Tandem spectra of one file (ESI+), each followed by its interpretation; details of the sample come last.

MsmsSpectrum(Title=1, Precursor=288.0673, Charge="1+", ms2={74.024: (8, "C2H4NO2+"), 91.054: (39, "C7H7+"), 114.037: (42, "C5H8NS+"), 122.027: (19, "C3H8NO2S+"), 160.042: 100, 176.070: (10, "C10H10NO2+"), 195.026: (4, "C13H7S+ (C2H7NO3 lost)"), 217.065: 11, 241.031: (36, "C14H9O2S+ (CH5NO lost)"), 243.026: 4})
Call: Level 4: C15H13NO3S | [M+H]+. Retention time: 4.6 min.

MsmsSpectrum(Title=2, Precursor=518.3192, Charge="1+", ms2={71.085: (4, "C5H11+"), 86.096: (34, "C5H12N+"), 104.106: (37, "C5H14NO+"), 146.982: (52, "C2H5NaO4P+"), 184.073: 76, 313.274: (27, "C22H35N+•"), 459.249: 17, 518.321: (100, "C24H50NNaO7P+ precursor")})
Call: The ion is C24H50NNaO7P+. (p = 1.00). Retention time: 11.5 min.

MsmsSpectrum(Title=3, Precursor=1013.6516, Charge="1+", ms2={104.107: (100, "C5H14NO+"), 184.073: 5, 459.249: 51, 496.341: 5, 518.322: 50, 1011.148: 11, 1013.655: (61, "C48H100N2NaO14P2+ precursor")})
Call: The ion is C48H100N2NaO14P2+. Class: Glycerophospholipids. (p = 0.99). Retention time: 11.8 min.

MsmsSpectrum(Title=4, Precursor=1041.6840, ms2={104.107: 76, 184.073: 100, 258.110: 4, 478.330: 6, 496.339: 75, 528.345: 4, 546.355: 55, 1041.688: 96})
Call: Not annotated. Retention time: 11.8 min.

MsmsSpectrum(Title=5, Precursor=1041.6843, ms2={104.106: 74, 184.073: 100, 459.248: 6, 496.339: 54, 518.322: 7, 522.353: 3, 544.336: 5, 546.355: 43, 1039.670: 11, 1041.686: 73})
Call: No confident match or formula. Retention time: 11.8 min.

MsmsSpectrum(Title=6, Precursor=480.3057, Charge="1+", ms2={83.085: (5, "C6H11+"), 86.096: (21, "C5H12N+"), 95.085: (6, "C7H11+"), 104.106: (100, "C5H14NO+"), 124.999: (24, "C2H6O4P+"), 166.063: (7, "C5H13NO3P+"), 184.073: 50, 216.063: (6, "C5H15NO6P+"), 308.295: 9, 339.289: (71, "C21H39O3+"), 462.297: (16, "C23H45NO6P+ (H2O lost)"), 480.308: (40, "C23H47NO7P+ precursor")})
Call: The ion is C23H47NO7P+. Class: Glycerophospholipids. (p = 1.00). Retention time: 12.0 min.

MsmsSpectrum(Title=7, Precursor=482.3579, Charge="1+", ms2={86.096: (27, "C5H12N+"), 104.107: (100, "C5H14NO+"), 105.110: 5, 124.999: (26, "C2H6O4P+"), 166.063: (8, "C5H13NO3P+"), 184.073: 48, 339.289: 8, 480.307: 3, 482.359: (60, "C24H53NO6P+ precursor")})
Call: Lipid LPC O-16:0 (C24H52NO6P, [M+H]+), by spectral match. Retention time: 12.0 min.

MsmsSpectrum(Title=8, Precursor=544.3350, Charge="1+", ms2={86.096: (24, "C5H12N+"), 104.107: (100, "C5H14NO+"), 124.999: 5, 146.981: (32, "C2H5NaO4P+"), 184.073: 38, 339.289: 15, 485.264: 22, 544.337: (88, "C26H52NNaO7P+ precursor")})
Call: C26H52NO7P, seen as [M+Na]+: LPC 18:1. Retention time: 12.1 min.

MsmsSpectrum(Title=9, Precursor=332.3293, Charge="1+", ms2={91.054: (71, "C7H7+"), 92.057: 6, 240.268: (26, "C16H34N+ (C7H8 lost)"), 332.331: (100, "C23H42N+ precursor")})
Call: [M]+ of C23H42N: Benzyl-dimethyl-tetradecylammonium, CCCCCCCCCCCCCC[N+](C)(C)Cc1ccccc1, or an isomer much like it. (p = 0.97). Retention time: 12.6 min.
Candidates for C23H42N [M]+, with the chance of each: 97% Benzyl-dimethyl-tetradecylammonium, CCCCCCCCCCCCCC[N+](C)(C)Cc1ccccc1; 3% something else

MsmsSpectrum(Title=10, Precursor=360.3606, Charge="1+", ms2={91.054: (93, "C7H7+"), 92.057: 7, 268.300: (35, "C18H38N+ (C7H8 lost)"), 360.362: (100, "C25H46N+ precursor")})
Call: [M]+ of C25H46N: Cetalkonium, CCCCCCCCCCCCCCCC[N+](C)(C)Cc1ccccc1, or an isomer much like it. (p = 0.94). Retention time: 14.0 min.
Candidates for C25H46N [M]+, with the chance of each: 94% Cetalkonium, CCCCCCCCCCCCCCCC[N+](C)(C)Cc1ccccc1; 6% something else

MsmsSpectrum(Title=11, Precursor=834.5972, Charge="1+", ms2={86.096: (14, "C5H12N+"), 104.107: 3, 125.000: (9, "C2H6O4P+"), 184.073: 100, 185.076: 14, 834.599: (7, "C48H85NO8P+ precursor")})
Call: Fragments are those of a phosphatidylcholine. Mass fits PC 40:6, C48H84NO8P, as [M+H]+. Only the total of carbons and double bonds is known. Retention time: 16.6 min.

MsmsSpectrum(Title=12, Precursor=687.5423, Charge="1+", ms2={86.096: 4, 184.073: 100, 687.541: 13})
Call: Likely formula C38H75N2O6P ([M+H]+, ion C38H76N2O6P+). (p = 0.99). Retention time: 16.9 min.

MsmsSpectrum(Title=13, Precursor=740.5530, Charge="1+", ms2={71.085: 3, 86.096: (21, "C5H12N+"), 97.101: (7, "C7H13+"), 111.117: 3, 184.073: 100, 740.557: (88, "C42H79NO7P+ precursor")})
Call: Level 3: PC O-34:4 | C42H78NO7P | [M+H]+. Only the total of carbons and double bonds is known. Retention time: 17.3 min.

MsmsSpectrum(Title=14, Precursor=577.3645, Charge="1+", ms2={70.065: (9, "C4H8N+"), 76.039: (9, "C2H6NO2+"), 91.054: (15, "C7H7+"), 98.060: (8, "C5H8NO+"), 114.037: (19, "C5H8NS+"), 116.071: (13, "C5H10NO2+"), 128.053: 3, 148.076: 4, 160.043: (100, "C6H10NO2S+"), 172.043: 11, 176.071: (12, "C10H10NO2+"), 189.070: (7, "C15H9+"), 202.032: 19, 203.082: 15, 217.064: (90, "C16H9O+"), 218.067: 7, 220.043: 45, 300.291: 2, 317.096: 6, 335.107: 25, 418.333: (9, "C23H48NO3S+"), 577.368: (70, "C32H53N2O5S+ precursor")})
Call: Likely formula C32H52N2O5S ([M+H]+, ion C32H53N2O5S+). (p = 0.93). Retention time: 17.4 min.
Candidates for C32H52N2O5S [M+H]+, with the chance of each: 22% CCCCCCCCCCCCCCCCOC(=O)C(NC(=O)Cc1ccccc1)C1NC(C(=O)O)C(C)(C)S1 (in silico); 78% something else

MsmsSpectrum(Title=15, Precursor=782.5638, Charge="1+", ms2={86.096: (14, "C5H12N+"), 125.000: 3, 146.981: (66, "C2H5NaO4P+"), 184.073: 100, 265.253: 2, 577.520: 7, 599.502: (6, "C39H67O4+"), 780.551: 10, 782.565: (57, "C42H82NNaO8P+ precursor")})
Call: The ion is C42H82NNaO8P+. (p = 0.95). Retention time: 19.4 min.

MsmsSpectrum(Title=16, Precursor=810.5955, Charge="1+", ms2={86.096: (5, "C5H12N+"), 184.073: 100, 808.581: 11, 810.598: (22, "C46H85NO8P+ precursor")})
Call: Likely formula C46H84NO8P ([M+H]+, ion C46H85NO8P+). (p = 0.94). Retention time: 19.6 min.

MsmsSpectrum(Title=17, Precursor=756.5505, Charge="1+", ms2={86.096: (8, "C5H12N+"), 184.073: 100, 725.559: 4, 754.566: 3, 756.550: (12, "C42H79NO8P+ precursor")})
Call: Likely formula C42H78NO8P ([M+H]+, ion C42H79NO8P+). (p = 0.94). Retention time: 20.0 min.

MsmsSpectrum(Title=18, Precursor=790.5358, Charge="1+", ms2={81.069: 3, 91.054: (5, "C7H7+"), 95.085: (6, "C7H11+"), 105.069: 3, 119.085: 3, 131.085: 3, 135.117: 3, 184.073: 100, 265.253: 3, 649.517: (20, "C43H69O4+"), 788.612: 11, 790.536: (26, "C45H77NO8P+ precursor")})
Call: The ion is C45H77NO8P+. (p = 0.99). Retention time: 20.2 min.

MsmsSpectrum(Title=19, Precursor=780.5498, Charge="1+", ms2={86.096: (6, "C5H12N+"), 184.073: 100, 780.552: (14, "C44H79NO8P+ precursor")})
Call: The ion is C44H79NO8P+. (p = 0.99). Retention time: 20.4 min.

MsmsSpectrum(Title=20, Precursor=782.5626, Charge="1+", ms2={86.096: (11, "C5H12N+"), 146.981: (28, "C2H5NaO4P+"), 184.073: 100, 780.552: 10, 782.564: (18, "C42H82NNaO8P+ precursor")})
Call: The ion is C42H82NNaO8P+. (p = 0.95). Retention time: 20.5 min.

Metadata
Sample origin: Mus musculus
Acquired on: impact II
Preparation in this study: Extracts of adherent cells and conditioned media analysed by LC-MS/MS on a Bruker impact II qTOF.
Treatment: unexposed control
Strain: LA-4
Material: cells
Time: 24 h post exposure
Study: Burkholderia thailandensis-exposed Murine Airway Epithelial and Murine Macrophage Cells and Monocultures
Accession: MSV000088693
